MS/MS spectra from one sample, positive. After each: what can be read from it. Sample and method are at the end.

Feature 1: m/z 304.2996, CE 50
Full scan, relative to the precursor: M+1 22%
58.0651 [33] (C3H8N+)
91.0542 [100] (C7H7+)
212.2374 [23] (C14H30N+ loss of C7H8)
259.1456 [2]
304.2996 [33] (C21H38N+ precursor)
What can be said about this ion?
Ion formula C21H38N+; adduct and structure open. Class: Benzene and substituted derivatives. It comes off at 2.6 min.

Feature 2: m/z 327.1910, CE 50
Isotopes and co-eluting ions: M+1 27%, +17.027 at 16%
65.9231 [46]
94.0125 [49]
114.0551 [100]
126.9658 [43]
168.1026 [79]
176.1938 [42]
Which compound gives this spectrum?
Unassigned. It comes off at 4.5 min.

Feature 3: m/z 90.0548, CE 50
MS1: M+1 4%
44.0494 [100] (C2H6N+ loss of CH2O2)
72.0808 [4]
90.0552 [4] (C3H8NO2+ precursor)
Best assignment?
Likely formula C3H7NO2 ([M+H]+, ion C3H8NO2+). It comes off at 5.7 min.
Chance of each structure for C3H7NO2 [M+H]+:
- Alanine, CC(N)C(=O)O 0.28
- Sarcosine, CNCC(=O)O 0.15
- other 0.57

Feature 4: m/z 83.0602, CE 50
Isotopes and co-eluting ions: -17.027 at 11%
42.0338 [33] (C2H4N+ loss of C2H3N)
79.0144 [8]
83.0603 [100] (C4H7N2+ precursor)
Best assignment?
Ion formula C4H7N2+; adduct and structure open. Possibly formed in the source. It comes off at 3.3 min.

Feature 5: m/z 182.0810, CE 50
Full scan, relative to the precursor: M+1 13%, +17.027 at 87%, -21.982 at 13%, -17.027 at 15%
105.0471 [39]
109.0764 [54]
118.0505 [39] (C4H8NO3+ loss of C5H4)
119.0493 [55] (C8H7O+ loss of CH5NO2)
119.8855 [36]
123.0443 [92] (C7H7O2+ loss of C2H5NO)
136.0757 [100] (C8H10NO+ loss of CH2O2)
Annotation?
Likely formula C9H11NO3 ([M+H]+, ion C9H12NO3+). It comes off at 2.5 min.
Chance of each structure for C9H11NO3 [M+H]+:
- Tyrosine, NC(Cc1ccc(O)cc1)C(=O)O 0.47
- o-Tyrosine, NC(Cc1ccccc1O)C(=O)O 0.06
- 3-Hydroxyphenylalanine, NC(Cc1cccc(O)c1)C(=O)O 0.03
- other 0.44

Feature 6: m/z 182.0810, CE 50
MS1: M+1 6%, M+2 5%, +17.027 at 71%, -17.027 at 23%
67.0440 [32]
91.0543 [78] (C7H7+ benzyl/tropylium)
109.0759 [73]
119.0490 [37] (C8H7O+ loss of CH5NO2)
123.0437 [60] (C7H7O2+ loss of C2H5NO)
136.0762 [100] (C8H10NO+ tyrosine immonium)
Which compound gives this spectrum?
C9H11NO3, seen as [M+H]+; assigned to Tyrosine, NC(Cc1ccc(O)cc1)C(=O)O. Class: Carboxylic acids and derivatives. It comes off at 3.3 min.
Chance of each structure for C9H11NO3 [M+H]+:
- Tyrosine, NC(Cc1ccc(O)cc1)C(=O)O 0.91
- other 0.09

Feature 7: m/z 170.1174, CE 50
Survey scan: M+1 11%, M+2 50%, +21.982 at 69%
55.0291 [57]
70.0654 [100] (C4H8N+)
72.0811 [56] (C4H10N+ loss of C5H6O2)
90.0049 [45]
What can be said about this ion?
Ion formula C9H16NO2+; adduct and structure open. It comes off at 2.7 min.

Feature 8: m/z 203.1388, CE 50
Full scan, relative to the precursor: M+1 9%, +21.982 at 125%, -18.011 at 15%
54.0842 [19]
55.0784 [19]
66.8912 [20]
86.0964 [100] (C5H12N+)
136.1358 [20]
What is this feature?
Ion formula C9H19N2O3+; adduct and structure open. Class: Carboxylic acids and derivatives. It comes off at 2.9 min.
Chance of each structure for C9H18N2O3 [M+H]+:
- Leu-ala, CC(C)CC(N)C(=O)NC(C)C(=O)O 0.19
- other 0.81

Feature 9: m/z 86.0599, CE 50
40.9287 [2]
41.0385 [32] (C3H5+ loss of CH3NO)
42.0337 [5] (C2H4N+ loss of C2H4O)
43.0541 [28] (C3H7+ loss of HNCO)
44.0494 [100] (C2H6N+ loss of C2H2O)
57.0571 [8]
58.0649 [3]
68.0493 [3]
69.0334 [3]
69.0697 [37]
86.0599 [15] (C4H8NO+ precursor)
Which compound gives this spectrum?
Likely formula C4H7NO ([M+H]+, ion C4H8NO+). It comes off at 4.3 min.
Chance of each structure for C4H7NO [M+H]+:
- pyrrolidin-3-one, O=C1CCNC1 0.10
- 2-methylazetidin-3-one, CC1NCC1=O 0.03
- other 0.87

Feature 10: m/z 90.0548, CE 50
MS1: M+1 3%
44.0494 [100] (C2H6N+ loss of CH2O2)
90.0550 [5] (C3H8NO2+ precursor)
Which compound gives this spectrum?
Ion formula C3H8NO2+; adduct and structure open. It comes off at 2.7 min.
Chance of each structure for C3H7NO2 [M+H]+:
- Alanine, CC(N)C(=O)O 0.26
- Sarcosine, CNCC(=O)O 0.03
- other 0.71

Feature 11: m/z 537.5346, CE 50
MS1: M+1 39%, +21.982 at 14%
200.2267 [7]
273.0349 [7]
281.2958 [13] (C18H37N2+)
282.2791 [100] (C18H36NO+)
What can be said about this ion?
Ion formula C34H69N2O2+; adduct and structure open. Class: Fatty Acyls. It comes off at 5.2 min.

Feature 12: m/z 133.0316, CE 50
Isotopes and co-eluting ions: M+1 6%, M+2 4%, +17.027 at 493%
40.0013 [6]
41.0389 [7] (C3H5+ loss of C2H4O2S)
44.9793 [36] (CHS+ loss of C4H8O2)
53.0384 [7] (C4H5+ loss of CH4O2S)
57.0335 [18] (C3H5O+ loss of C2H4OS)
58.0369 [8]
58.9952 [13] (C2H3S+ loss of C3H6O2)
61.0106 [100] (C2H5S+ loss of C3H4O2)
85.0284 [9] (C4H5O2+ loss of CH4S)
86.0964 [11]
87.0262 [87] (C4H7S+ loss of CH2O2)
87.0934 [8]
87.0993 [33]
133.0314 [38] (C5H9O2S+ precursor)
What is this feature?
Precursor ion composition C5H9O2S+; no structure assigned. It comes off at 4.9 min.

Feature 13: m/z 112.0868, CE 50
84.0807 [41]
95.0600 [100] (C5H7N2+ loss of NH3)
112.0869 [59] (C5H10N3+ precursor)
Identity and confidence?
Likely formula C5H9N3 ([M+H]+, ion C5H10N3+). It comes off at 7.0 min.
Chance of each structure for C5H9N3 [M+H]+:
- Histamine, NCCc1c[nH]cn1 0.15
- other 0.85

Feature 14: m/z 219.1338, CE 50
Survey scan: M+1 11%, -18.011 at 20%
60.0444 [76] (C2H6NO+)
72.0807 [52] (C4H10N+)
74.0600 [100] (C3H8NO+)
86.0965 [71] (C5H12N+)
86.9809 [19]
94.0137 [17] (CH4NO4+)
117.8966 [22]
121.0493 [18] (C4H9O4+ loss of C5H10N2)
136.9613 [19]
193.1010 [22]
207.0301 [20]
What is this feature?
Ion formula C9H19N2O4+; adduct and structure open. Class: Carboxylic acids and derivatives. It comes off at 5.3 min.

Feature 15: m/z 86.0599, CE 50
41.0385 [29] (C3H5+ loss of CH3NO)
42.0338 [5] (C2H4N+ loss of C2H4O)
43.0541 [27] (C3H7+ loss of HNCO)
44.0494 [100] (C2H6N+ loss of C2H2O)
56.0493 [2]
57.0573 [5]
58.0650 [4] (C3H8N+ loss of CO)
69.0333 [5] (C4H5O+ loss of NH3)
69.0698 [35]
86.0599 [16] (C4H8NO+ precursor)
Identity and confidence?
Likely formula C4H7NO ([M+H]+, ion C4H8NO+). It comes off at 4.8 min.
Chance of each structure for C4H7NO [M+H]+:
- pyrrolidin-3-one, O=C1CCNC1 0.10
- 2-methylazetidin-3-one, CC1NCC1=O 0.03
- other 0.87

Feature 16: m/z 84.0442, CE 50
41.0386 [11] (C3H5+ loss of HNCO)
56.0494 [76] (C3H6N+ loss of CO)
84.0443 [100] (C4H6NO+ precursor)
What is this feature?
Ion formula C4H6NO+; adduct and structure open. It comes off at 3.9 min.

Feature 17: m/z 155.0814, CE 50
40.9583 [32]
70.0650 [51] (C4H8N+ loss of C3H3NO2)
84.0807 [53] (C5H10N+ loss of C2HNO2)
155.0820 [100] (C7H11N2O2+ precursor)
Identity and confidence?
Ion formula C7H11N2O2+; adduct and structure open. It comes off at 3.8 min.
Chance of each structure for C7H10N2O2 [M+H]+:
- 3-ethenyl-4-methylpiperazine-2,6-dione, C=CC1C(=O)NC(=O)CN1C 0.18
- CC1CCN2C(=O)NC(=O)C12 0.08
- Cyclo-prolylglycine, O=C1NCC(=O)N2CCCC12 0.05
- other 0.69

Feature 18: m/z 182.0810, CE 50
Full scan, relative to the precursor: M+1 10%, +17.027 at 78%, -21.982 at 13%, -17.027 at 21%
92.0634 [54]
109.0759 [78]
119.0491 [65] (C8H7O+ loss of CH5NO2)
123.0442 [100] (C7H7O2+ loss of C2H5NO)
136.0752 [96] (C8H10NO+ loss of CH2O2)
144.9895 [52]
156.9033 [61]
What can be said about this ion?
Ion formula C9H12NO3+; adduct and structure open. It comes off at 7.5 min.
Chance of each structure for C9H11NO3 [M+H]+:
- Tyrosine, NC(Cc1ccc(O)cc1)C(=O)O 0.45
- o-Tyrosine, NC(Cc1ccccc1O)C(=O)O 0.13
- 3-Hydroxyphenylalanine, NC(Cc1cccc(O)c1)C(=O)O 0.03
- other 0.39

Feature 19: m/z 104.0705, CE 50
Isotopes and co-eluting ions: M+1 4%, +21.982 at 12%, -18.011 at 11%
45.0334 [19] (C2H5O+ loss of C2H5NO)
56.0494 [100] (C3H6N+ loss of CH4O2)
57.0335 [7] (C3H5O+ loss of CH5NO)
58.0651 [24] (C3H8N+ loss of CH2O2)
60.0807 [38] (C3H10N+ loss of CO2)
61.0105 [73]
74.0599 [5] (C3H8NO+ loss of CH2O)
87.0439 [12] (C4H7O2+ loss of NH3)
104.0707 [15] (C4H10NO2+ precursor)
Annotation?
Ion formula C4H10NO2+; adduct and structure open. It comes off at 3.5 min.

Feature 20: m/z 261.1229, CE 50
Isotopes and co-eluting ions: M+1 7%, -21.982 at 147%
54.9257 [41]
70.0648 [99] (C4H8N+)
107.0493 [100] (C7H7O+)
119.0931 [44]
120.0806 [81] (C8H10N+)
136.0760 [97] (C8H10NO+)
What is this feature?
cyclo(tyrosyl-prolyl), O=C1NC(Cc2ccc(O)cc2)C(=O)N2CCCC12 or a close isomer (C14H16N2O3, [M+H]+). Class: Carboxylic acids and derivatives. It comes off at 2.7 min.
Chance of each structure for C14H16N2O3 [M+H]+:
- cyclo(tyrosyl-prolyl), O=C1NC(Cc2ccc(O)cc2)C(=O)N2CCCC12 0.46
- other 0.54

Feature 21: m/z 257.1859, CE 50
50.9190 [5]
70.0651 [36] (C4H8N+)
75.9004 [5]
84.0809 [11] (C5H10N+)
85.0848 [5]
95.0566 [6]
98.0601 [84] (C5H8NO+)
98.0964 [100] (C6H12N+)
112.1120 [16] (C7H14N+)
126.0549 [14] (C6H8NO2+)
129.1027 [6] (C6H13N2O+)
210.1040 [5]
211.1443 [5] (C11H19N2O2+ loss of C2H6O)
222.2689 [5]
Best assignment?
Ion formula C13H25N2O3+; adduct and structure open. Class: Carboxylic acids and derivatives. It comes off at 7.1 min.

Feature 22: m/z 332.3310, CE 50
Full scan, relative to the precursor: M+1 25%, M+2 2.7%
58.0650 [39] (C3H8N+)
91.0541 [100] (C7H7+)
240.2685 [26] (C16H34N+ loss of C7H8)
332.3309 [47] (C23H42N+ precursor)
Which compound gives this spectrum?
Ion formula C23H42N+; adduct and structure open. Class: Benzene and substituted derivatives. It comes off at 4.1 min.

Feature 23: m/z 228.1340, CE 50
55.0542 [27] (C4H7+)
70.0649 [38] (C4H8N+)
70.0697 [21]
72.0806 [54] (C4H10N+)
82.0653 [30] (C5H8N+)
84.0805 [100] (C5H10N+)
99.0551 [49] (C4H7N2O+)
99.0917 [59] (C5H11N2+)
112.0761 [37] (C6H10NO+)
127.0868 [63] (C6H11N2O+)
183.1122 [57] (C9H15N2O2+ loss of CH3NO)
183.1483 [33]
186.1918 [22]
211.1448 [94]
What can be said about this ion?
Ion formula C10H18N3O3+; adduct and structure open. This ion alone may not settle the call. It comes off at 4.8 min.

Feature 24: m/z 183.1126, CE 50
41.9355 [60]
42.9243 [45]
70.0651 [100] (C4H8N+)
72.0807 [79] (C4H10N+)
84.0443 [93] (C4H6NO+ loss of C5H9NO)
84.0809 [54] (C5H10N+ loss of C4H5NO2)
183.1130 [70] (C9H15N2O2+ precursor)
Which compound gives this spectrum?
Ion formula C9H15N2O2+; adduct and structure open. It comes off at 3.4 min.

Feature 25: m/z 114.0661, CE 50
41.0386 [16] (C3H5+ loss of CH3N3O)
44.0494 [100] (C2H6N+ loss of C2H2N2O)
68.0496 [31]
114.0661 [57] (C4H8N3O+ precursor)
Annotation?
Likely formula C4H7N3O ([M+H]+, ion C4H8N3O+). It comes off at 3.2 min.
Chance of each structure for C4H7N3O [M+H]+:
- Creatinine, CN1CC(=O)NC1=N 0.12
- other 0.88

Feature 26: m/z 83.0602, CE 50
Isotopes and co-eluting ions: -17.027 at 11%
42.0338 [26] (C2H4N+ loss of C2H3N)
56.0493 [9] (C3H6N+ loss of HCN)
70.0754 [6]
83.0603 [100] (C4H7N2+ precursor)
Which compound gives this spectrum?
Ion formula C4H7N2+; adduct and structure open. It comes off at 6.0 min.

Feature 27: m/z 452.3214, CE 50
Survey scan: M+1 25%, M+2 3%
55.0542 [31] (C4H7+)
57.0702 [41] (C4H9+)
67.9372 [22]
89.0597 [100] (C4H9O2+)
111.0444 [31] (C6H7O2+)
155.0704 [90] (C8H11O3+)
Best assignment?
Bis[2-(2-butoxyethoxy)ethyl] hexandioate, CCCCOCCOCCOC(=O)CCCCC(=O)OCCOCCOCCCC or a close isomer (C22H42O8, [M+NH4]+). It comes off at 3.4 min.
Chance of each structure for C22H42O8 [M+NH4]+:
- Bis[2-(2-butoxyethoxy)ethyl] hexandioate, CCCCOCCOCCOC(=O)CCCCC(=O)OCCOCCOCCCC 0.40
- other 0.60

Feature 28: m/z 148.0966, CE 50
44.0340 [19]
44.0493 [22] (C2H6N+)
49.9280 [28]
56.0490 [25] (C3H6N+ loss of C3H8O3)
84.0444 [100] (C4H6NO+ loss of C2H8O2)
85.0836 [38]
96.0123 [21]
What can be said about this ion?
Ion formula C6H14NO3+; adduct and structure open. It comes off at 4.7 min.

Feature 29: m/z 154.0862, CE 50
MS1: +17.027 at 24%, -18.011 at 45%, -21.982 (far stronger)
55.0542 [39] (C4H7+ loss of C4H5NO2)
97.8607 [36]
108.0812 [64] (C7H10N+ loss of CH2O2)
154.0864 [100] (C8H12NO2+ precursor)
Identity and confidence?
Ion formula C8H12NO2+; adduct and structure open. It comes off at 7.2 min.

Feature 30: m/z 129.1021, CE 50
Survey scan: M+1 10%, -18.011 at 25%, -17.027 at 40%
56.0493 [14] (C3H6N+ loss of C3H7NO)
84.0441 [50] (C4H6NO+ loss of C2H7N)
84.0807 [100] (C5H10N+ loss of CH3NO)
85.1054 [9]
90.9492 [10]
129.1023 [20] (C6H13N2O+ precursor)
Best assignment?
Likely formula C6H12N2O ([M+H]+, ion C6H13N2O+). Class: Carboxylic acids and derivatives. It comes off at 3.2 min.
Chance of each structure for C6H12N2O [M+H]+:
- NC1CCCCNC1=O 0.09
- 4-(dimethylamino)but-2-enamide, CN(C)CC=CC(N)=O 0.03
- other 0.88

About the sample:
Acquired on: Thermo Orbitrap Exploris 240
Run type: blank
This injection: material: Bacterial cells
Project: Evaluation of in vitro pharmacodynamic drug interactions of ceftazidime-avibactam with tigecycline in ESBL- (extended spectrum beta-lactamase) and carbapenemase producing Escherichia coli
